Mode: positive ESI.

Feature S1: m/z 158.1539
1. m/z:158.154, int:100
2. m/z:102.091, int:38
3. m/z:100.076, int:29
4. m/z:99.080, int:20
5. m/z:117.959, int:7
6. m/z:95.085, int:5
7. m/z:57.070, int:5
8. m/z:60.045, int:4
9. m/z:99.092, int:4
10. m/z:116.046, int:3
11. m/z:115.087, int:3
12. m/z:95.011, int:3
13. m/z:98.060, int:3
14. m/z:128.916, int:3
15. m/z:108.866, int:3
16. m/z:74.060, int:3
Peaks explained: 102.091 C5H12NO+, 100.076 C5H10NO+, 99.080 C6H11O+, 95.085 C7H11+, 60.045 C2H6NO+, 57.070 C4H9+. Likely formula C9H19NO ([M+H]+, ion C9H20NO+). tR 380 s.
Ranked candidates for C9H19NO [M+H]+: N,N-dibutylformamide, CCCCN(C=O)CCCC (8%); N-heptylacetamide, CCCCCCCNC(C)=O (5%); 3-methyl-N-propylpentanamide, CCCNC(=O)CC(C)CC (5%); not listed (82%)

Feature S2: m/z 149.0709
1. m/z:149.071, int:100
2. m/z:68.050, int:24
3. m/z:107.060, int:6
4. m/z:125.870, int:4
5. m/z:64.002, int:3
Main product ions: 107.060 C6H7N2+, 68.050 C4H6N+. Likely formula C8H8N2O ([M+H]+, ion C8H9N2O+). tR 384 s.
Ranked candidates for C8H8N2O [M+H]+: 3-(1H-pyrrol-2-yl)-2H-oxazine, C1=CONC(c2ccc[nH]2)=C1 (28%); 1-(6H-pyrrolo[3,4-c]pyrrol-5-yl)ethanone, CC(=O)N1C=C2C=NC=C2C1 (5%); 4-oxo-4-(1H-pyrrol-3-yl)butanenitrile, N#CCCC(=O)c1cc[nH]c1 (3%); 1-pyrrol-1-yl-3H-pyrrol-2-one, O=C1CC=CN1n1cccc1 (3%); not listed (61%)

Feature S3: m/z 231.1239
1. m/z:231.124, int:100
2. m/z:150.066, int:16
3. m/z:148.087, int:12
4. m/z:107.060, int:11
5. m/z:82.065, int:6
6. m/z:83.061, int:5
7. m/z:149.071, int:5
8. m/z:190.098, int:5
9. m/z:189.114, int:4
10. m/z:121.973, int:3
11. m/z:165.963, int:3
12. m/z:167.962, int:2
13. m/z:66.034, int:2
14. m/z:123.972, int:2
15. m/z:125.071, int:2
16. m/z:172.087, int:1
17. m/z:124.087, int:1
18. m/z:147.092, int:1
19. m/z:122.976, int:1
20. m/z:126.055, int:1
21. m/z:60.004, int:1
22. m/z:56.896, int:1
Main product ions: 150.066 C7H8N3O+, 149.071 C8H9N2O+, 148.087 C8H10N3+, 107.060 C6H7N2+, 83.061 C4H7N2+, 82.065 C5H8N+. Likely formula C12H14N4O ([M+H]+, ion C12H15N4O+). tR 387 s.
Ranked candidates for C12H14N4O [M+H]+: Cc1cc(-n2c(C)nc(C)cc2=O)nc(C)n1 (in silico) (6%); Cc1cc(N2N=C(C3CC3)CC2=O)nc(C)n1 (4%); not listed (90%)

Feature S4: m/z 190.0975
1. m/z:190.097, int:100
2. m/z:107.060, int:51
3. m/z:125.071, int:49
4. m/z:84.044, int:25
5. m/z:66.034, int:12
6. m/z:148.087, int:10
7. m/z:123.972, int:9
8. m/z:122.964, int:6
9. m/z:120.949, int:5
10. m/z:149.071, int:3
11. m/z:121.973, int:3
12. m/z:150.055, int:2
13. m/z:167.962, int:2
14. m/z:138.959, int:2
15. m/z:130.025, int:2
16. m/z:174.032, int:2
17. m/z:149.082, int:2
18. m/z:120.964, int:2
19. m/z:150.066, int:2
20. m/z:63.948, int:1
Fragment formulas: 125.071 C6H9N2O+, 107.060 C6H7N2+. Likely formula C10H11N3O ([M+H]+, ion C10H12N3O+). tR 388 s.
Ranked candidates for C10H11N3O [M+H]+: Cc1cc(C)n2c(=O)cc(C)nc2n1 (in silico) (20%); not listed (80%)

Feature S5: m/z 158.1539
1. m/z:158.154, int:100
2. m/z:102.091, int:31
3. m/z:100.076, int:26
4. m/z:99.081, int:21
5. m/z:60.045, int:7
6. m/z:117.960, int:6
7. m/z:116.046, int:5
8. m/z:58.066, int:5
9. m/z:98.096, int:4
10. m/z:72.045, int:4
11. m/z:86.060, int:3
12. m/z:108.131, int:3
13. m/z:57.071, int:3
Likely formula C9H19NO ([M+H]+, ion C9H20NO+). tR 390 s.
Ranked candidates for C9H19NO [M+H]+: N,N-dibutylformamide, CCCCN(C=O)CCCC (8%); N-heptylacetamide, CCCCCCCNC(C)=O (5%); 3-methyl-N-propylpentanamide, CCCNC(=O)CC(C)CC (5%); not listed (82%)

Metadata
Source given for the study: environmental samples
Instrument: Q Exactive
Preparation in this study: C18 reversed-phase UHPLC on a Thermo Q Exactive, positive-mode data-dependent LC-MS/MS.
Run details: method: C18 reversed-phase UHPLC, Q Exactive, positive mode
Title: EMP 500 Metabolomics
Repository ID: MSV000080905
